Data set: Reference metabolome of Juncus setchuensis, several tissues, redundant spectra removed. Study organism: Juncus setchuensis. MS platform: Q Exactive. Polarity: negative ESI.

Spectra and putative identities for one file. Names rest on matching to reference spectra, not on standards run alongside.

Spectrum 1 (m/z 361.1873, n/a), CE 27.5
strong (>30%): 59.0139 [C2H3O2-] 209.1185 [C12H17O3- loss of C5H12O5]
medium (5-30%): 173.0457 [C7H9O5- loss of C10H20O3] 161.0242 [C9H5O3-] 210.1219 176.0404 93.0348 [C6H5O-] 179.0346 [C9H7O4- loss of C8H22O4] 135.0454 [C8H7O2-]
weak (<5%): 227.1293 [C12H19O4- loss of C5H10O4] 83.0505 [C5H7O-] 133.0300 [C8H5O2-] 111.0451 191.0567 71.0139 96.9604 217.1085 56.9707
Interpretation: Best ion formula, uncertain: C17H29O8-. Confidence 0.57.

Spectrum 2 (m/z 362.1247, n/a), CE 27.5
strong (>30%): 196.0980 [C10H14NO3- loss of C8H6O4] 121.0297 [C7H5O2-]
medium (5-30%): 85.0296 [C4H5O2-] 197.1017 126.9530 152.1083 [C9H14NO-] 240.0883 [C11H14NO5- loss of C7H6O2] 96.9603
weak (<5%): 67.0189 [C4H3O-] 129.0196 [C5H5O4-] 70.0855 168.1033 59.0137 161.0245 173.0458 176.0405 128.0719 286.1174
Interpretation: Best ion formula, uncertain: C18H20NO7-. Confidence 0.81.

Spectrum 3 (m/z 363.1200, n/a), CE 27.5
strong (>30%): 257.1297 [C15H17N2O2- loss of C2H2O5] 138.0563 [C7H8NO2-]
medium (5-30%): 136.0769 [C8H10NO-] 227.0827 [C13H11N2O2- loss of C4H8O5] 242.1062 [C14H14N2O2-•] 209.0820 [C11H13O4- loss of C6H6N2O3] 123.0328 [C6H5NO2-•] 345.1087 59.0138 [C2H3O2-] 258.1328 179.0352 [C9H7O4- loss of C8H12N2O3] 194.0588 183.1027 [C10H15O3- loss of C7H4N2O4] 108.0455 [C6H6NO-]
weak (<5%): 161.0249 [C9H5O3-] 71.0139 214.1249 101.0244
Interpretation: Best ion formula, uncertain: C17H19N2O7-. Confidence 0.57.

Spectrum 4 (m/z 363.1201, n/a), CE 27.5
strong (>30%): 287.1040 [C15H15N2O4- loss of C2H4O3] 164.0355 [C8H6NO3- loss of C9H13NO4] 82.0299 [C4H4NO-] 331.0938 [C16H15N2O6- loss of CH4O]
medium (5-30%): 136.0406 [C7H6NO2-] 196.0616 [C9H10NO4- loss of C8H9NO3] 194.0459 [C9H8NO4- loss of C8H11NO3] 59.0139 [C2H3O2-] 288.1077 85.0295 [C4H5O2-] 122.0612 [C7H8NO-] 363.1176 [C17H19N2O7- precursor] 195.0533 244.0990 [C14H14NO3- loss of C3H5NO4]
weak (<5%): 71.0140 [C3H3O2-] 270.0767 332.0969 83.0139 [C4H3O2-]
Interpretation: Ion C17H19N2O7-, likely [M-H]- of C17H20N2O7; structure open. Confidence 0.93.

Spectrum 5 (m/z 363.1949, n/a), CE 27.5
strong (>30%): 327.2185 [C18H31O5- loss of HCl] 201.1135 [C10H17O4- loss of C8H15ClO] 61.9883
medium (5-30%): 213.1129 [C11H17O4- loss of C7H15ClO] 59.0138 [C2H3O2-] 328.2219 113.0975 [C7H13O-] 309.2081 [C18H29O4- loss of H3ClO] 127.1133 [C8H15O-] 171.1020
weak (<5%): 147.8343 125.0974 [C8H13O-] 202.1166 208.0192 181.0010 142.9879
Interpretation: Composition C18H32ClO5-; not identified further. Confidence 0.99.

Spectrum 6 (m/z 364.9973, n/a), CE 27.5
strong (>30%): 285.0407 [C15H9O6- loss of SO3]
medium (5-30%): 286.0440 133.0296 [C8H5O2-] 364.9973 [C15H9O9S- precursor] 151.0039 171.1029
weak (<5%): 175.0401 59.0138 199.0401
Interpretation: Ion C15H9O9S-, likely [M-H]- of C15H10O9S; structure open. Confidence 0.99.

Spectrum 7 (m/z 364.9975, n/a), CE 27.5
strong (>30%): 364.9974 [C15H9O9S- precursor] 285.0408 [C15H9O6- loss of SO3]
medium (5-30%): 133.0296 [C8H5O2-] 59.0139 255.0304 151.0038 212.9865 [C8H5O5S- loss of C7H4O4]
weak (<5%): 80.9653 [HO3S-] 286.0446 149.0246 [C8H5O3-] 107.0141 199.0402 [C12H7O3- loss of C3H2O6S] 79.9575 283.0254 105.0348 [C7H5O-] 175.0404 93.0349 121.0296 [C7H5O2-]
Interpretation: Ion C15H9O9S-, likely [M-H]- of C15H10O9S; structure open. Confidence 0.94.

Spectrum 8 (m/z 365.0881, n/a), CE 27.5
strong (>30%): 202.0274 [C11H6O4-•] 365.0878 [C17H17O9- precursor]
medium (5-30%): 115.0766 158.0374 [C10H6O2-•] 203.0318 59.0138 159.0457 [C10H7O2-]
weak (<5%): 85.0296 213.0560 [C13H9O3- loss of C4H8O6] 201.0562 [C12H9O3- loss of C5H8O6] 71.0139 249.0623 113.0248 171.0455 [C11H7O2- loss of C6H10O7] 75.0088 275.0554
Interpretation: Level 3: C17H18O9 | [M-H]- | 1-hydroxy-4-[(2S,3R,4S,5S,6R)-3,4,5-trihydroxy-6-(hydroxymethyl)oxan-2-yl]oxynaphthalene-2-carboxylic acid or isomer | c1(C(=O)O)cc(OC2OC(CO)C(O)C(O)C2O)c2ccccc2c1O

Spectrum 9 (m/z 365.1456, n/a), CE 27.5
strong (>30%): 85.0296 [C4H5O2-] 59.0139 [C2H3O2-] 129.0196 [C5H5O4-]
medium (5-30%): 205.0356 [C7H9O7- loss of C8H16O3] 111.0089 [C5H3O3-] 57.0345 [C3H5O-] 71.0139 [C3H3O2-] 83.0140 [C4H3O2-] 101.0245 [C4H5O3-] 89.0246 [C3H5O3-] 159.1029 [C8H15O3-] 181.0504 [C9H9O4- loss of C6H16O6] 101.0609 [C5H9O2-] 196.0739 96.9602 73.0296 [C3H5O2-] 161.0457 [C6H9O5-] 223.0458 [C7H11O8- loss of C8H14O2]
Interpretation: Composition C15H25O10-; not identified further. Confidence 0.99.

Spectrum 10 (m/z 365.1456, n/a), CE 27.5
strong (>30%): 85.0296 [C4H5O2-] 59.0139 [C2H3O2-] 129.0196 [C5H5O4-]
medium (5-30%): 205.0356 [C7H9O7- loss of C8H16O3] 111.0089 [C5H3O3-] 57.0345 [C3H5O-] 71.0139 [C3H3O2-] 83.0140 [C4H3O2-] 101.0245 [C4H5O3-] 89.0246 [C3H5O3-] 159.1029 [C8H15O3-] 181.0504 [C9H9O4- loss of C6H16O6] 101.0609 [C5H9O2-] 196.0739 96.9602 73.0296 [C3H5O2-] 161.0457 [C6H9O5-] 223.0458 [C7H11O8- loss of C8H14O2]
Interpretation: Composition C15H25O10-; not identified further. Confidence 0.99.

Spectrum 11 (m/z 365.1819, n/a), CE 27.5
strong (>30%): 59.0139 [C2H3O2-] 71.0139 [C3H3O2-] 89.0245 [C3H5O3-] 101.0245 [C4H5O3-] 365.1818 [C16H29O9- precursor] 113.0246 [C5H5O3-]
medium (5-30%): 119.0352 [C4H7O4-] 161.0459 [C6H9O5-] 85.0296 [C4H5O2-] 73.0295 [C3H5O2-] 179.0562 203.1290 [C10H19O4- loss of C6H10O5] 143.0352 83.0139 [C4H3O2-]
weak (<5%): 58.0059 72.9931 [C2HO3-] 95.0140 [C5H3O2-] 99.0089 [C4H3O3-]
Interpretation: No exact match. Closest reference: 2-(6-hydroxy-2,6-dimethylocta-2,7-dienoxy)-6-(hydroxymethyl)oxane-3,4,5-triol, C=CC(C)(O)CCC=C(C)COC1OC(CO)C(O)C(O)C1O ([M-H]- 331.1762), shifted by +34.0055 (+H2O2). 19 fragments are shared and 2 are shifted. So [M-H]- of C16H30O9. Probably two hydroxyls across a double bond; the site is not known. The link is tentative.

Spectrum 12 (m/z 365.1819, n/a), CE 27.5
strong (>30%): 365.1818 [C16H29O9- precursor] 203.1290 [C10H19O4- loss of C6H10O5] 59.0139 [C2H3O2-]
medium (5-30%): 157.1237 [C9H17O2-] 89.0246 [C3H5O3-] 71.0139 [C3H3O2-] 142.0663 101.0246 [C4H5O3-] 85.0296 [C4H5O2-] 186.0563 119.0350 [C4H7O4-] 113.0247 [C5H5O3-]
weak (<5%): 204.0670 185.1182 [C10H17O3- loss of C6H12O6] 204.1326 155.1078 [C9H15O2-] 72.9930 [C2HO3-] 57.0344 [C3H5O-]
Interpretation: Ion C16H29O9-, likely [M-H]- of C16H30O9; structure open. Confidence 0.97.

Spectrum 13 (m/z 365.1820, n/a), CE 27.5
strong (>30%): 59.0139 [C2H3O2-] 71.0139 [C3H3O2-] 89.0246 [C3H5O3-] 101.0246 [C4H5O3-] 113.0246 [C5H5O3-] 85.0296 [C4H5O2-]
medium (5-30%): 365.1826 [C16H29O9- precursor] 119.0352 [C4H7O4-] 161.0457 [C6H9O5-] 73.0295 [C3H5O2-] 159.1028 [C8H15O3-] 179.0562 [C6H11O6- loss of C10H18O3] 203.1291 [C10H19O4- loss of C6H10O5] 205.0358 [C7H9O7- loss of C9H20O2] 83.0140 [C4H3O2-] 99.0091 [C4H3O3-] 72.9930 [C2HO3-] 87.0089 [C3H3O3-]
Interpretation: Composition C16H29O9-; not identified further. Confidence 1.00.

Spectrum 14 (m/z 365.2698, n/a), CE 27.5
strong (>30%): 365.2698 [C22H37O4- precursor]
medium (5-30%): 279.1967 [C17H27O3- loss of C5H10O] 59.0138 [C2H3O2-] 347.2591 [C22H35O3- loss of H2O]
weak (<5%): 85.0660 [C5H9O-] 283.2644 [C18H35O2- loss of C4H2O2] 199.1342 [C11H19O3- loss of C11H18O] 280.2002 239.1084 363.2557 201.0265 348.2623 185.8837 201.8881 66.0467
Interpretation: Ion C22H37O4-, likely [M-H]- of C22H38O4; structure open. Confidence 0.97.
Structure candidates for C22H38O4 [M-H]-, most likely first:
CCCCC(O)c1oc(CCCCCCCCCCC(=O)O)c(C)c1C (in silico) 0.09
CC(C)=CCCC(C)(O)CCC1CCC(=O)C1CCCCCCC(=O)O 0.06
none of these 0.85

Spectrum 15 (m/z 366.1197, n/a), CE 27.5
strong (>30%): 142.0664 [C10H8N-] 366.1191 [C17H20NO8- precursor] 186.0562 [C11H8NO2- loss of C6H12O6] 204.0666 [C11H10NO3- loss of C6H10O5]
medium (5-30%): 59.0139 [C2H3O2-] 71.0139 [C3H3O2-] 158.0614 [C10H8NO-] 89.0246 [C3H5O3-] 116.0508 [C8H6N-] 119.0504 [C8H7O-] 101.0610 [C5H9O2-] 101.0245 [C4H5O3-] 143.0701 163.0401 [C9H7O3-]
weak (<5%): 85.0298 [C4H5O2-] 75.0088 [C2H3O3-] 72.9931 [C2HO3-] 113.0246 [C5H5O3-]
Interpretation: Ion C17H20NO8-, likely [M-H]- of C17H21NO8; structure open. Confidence 0.98.
Structure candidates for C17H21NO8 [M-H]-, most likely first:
O=C(O)C(Cc1c[nH]c2ccccc12)OC1OC(CO)C(O)C(O)C1O (in silico) 0.22
O=C(OC1OC(CO)C(O)C(O)C1O)C(O)Cc1cc2ccccc2[nH]1 0.05
none of these 0.73

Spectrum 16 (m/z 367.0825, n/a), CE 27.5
strong (>30%): 215.0715 [C13H11O3- loss of C7H4O4] 125.0246 [C6H5O3-] 151.0038 241.0508 [C14H9O4- loss of C6H6O3] 187.0767 [C12H11O2- loss of C8H4O5] 367.0824 [C20H15O7- precursor]
medium (5-30%): 107.0141 172.0530 [C11H8O2-•] 65.0034 [C4HO-] 165.0194 [C8H5O4-] 57.0346 [C3H5O-] 226.0271 83.0139 [C4H3O2-] 309.0405 [C17H9O6- loss of C3H6O] 216.0747 213.0556 [C13H9O3- loss of C7H6O4] 242.0545 339.0871
Interpretation: Composition C20H15O7-; not identified further. Confidence 1.00.

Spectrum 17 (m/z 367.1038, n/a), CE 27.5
strong (>30%): 191.0563 [C7H11O6- quinate] 93.0347 [C6H5O-]
medium (5-30%): 173.0456 [C7H9O5- (*C1CC(O)(C(=O)O)CC(O)C1O)] 134.0377 [C8H6O2-•] 87.0089 [C3H3O3-] 193.0506 [C10H9O4- (*OC(=O)C=Cc1ccc(O)c(OC)c1)] 85.0296 [C4H5O2-] 111.0453 [C6H7O2-] 67.0190 [C4H3O-]
weak (<5%): 192.0598 59.0139 [C2H3O2- acetate or sugar cross-ring ion] 367.1046 [C17H19O9- precursor] 71.0139 [C3H3O2-] 119.0501
Interpretation: [M-H]- of 3-O-Feruloylquinic acid (C17H20O9); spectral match. COc1cc(C=CC(=O)OC2CC(O)(C(=O)O)CC(O)C2O)ccc1O

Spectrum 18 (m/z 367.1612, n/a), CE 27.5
strong (>30%): 59.0138 [C2H3O2-]
medium (5-30%): 265.1296 [C11H21O7- loss of C4H6O3]
weak (<5%): 61.9884 101.0245 71.0139 89.0247 113.0248 85.0298
Interpretation: Composition C15H27O10-; not identified further. Confidence 1.00.

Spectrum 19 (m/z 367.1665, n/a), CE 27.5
strong (>30%): 367.1662 [C21H23N2O4- precursor] 136.0405 [C7H6NO2-] 92.0507 [C6H6N-] 100.0769 [C5H10NO-] 222.0925 [C15H12NO- loss of C6H11NO3]
medium (5-30%): 223.0959
weak (<5%): 204.1393 [C13H18NO- loss of C8H5NO3] 137.0441 202.1241 [C13H16NO- loss of C8H7NO3] 144.0456 59.0138 93.0541 118.0301 161.0719
Interpretation: Ion C21H23N2O4-, likely [M-H]- of C21H24N2O4; structure open. Confidence 0.99.

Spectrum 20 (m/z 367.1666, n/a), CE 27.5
strong (>30%): 367.1664 [C21H23N2O4- precursor] 92.0507 [C6H6N-] 136.0406 [C7H6NO2-] 222.0926 [C15H12NO- loss of C6H11NO3]
medium (5-30%): 100.0770 [C5H10NO-] 147.0565 [C8H7N2O-] 239.1191 [C15H15N2O- loss of C6H8O3] 230.1185 [C14H16NO2- loss of C7H7NO2] 223.0960
weak (<5%): 323.1767 [C20H23N2O2- loss of CO2] 59.0139 [C2H3O2-] 101.0610 [C5H9O2-] 93.0540 144.0460 265.0989 137.0438 147.0451 91.0553
Interpretation: Ion C21H23N2O4-, likely [M-H]- of C21H24N2O4; structure open. Confidence 0.97.
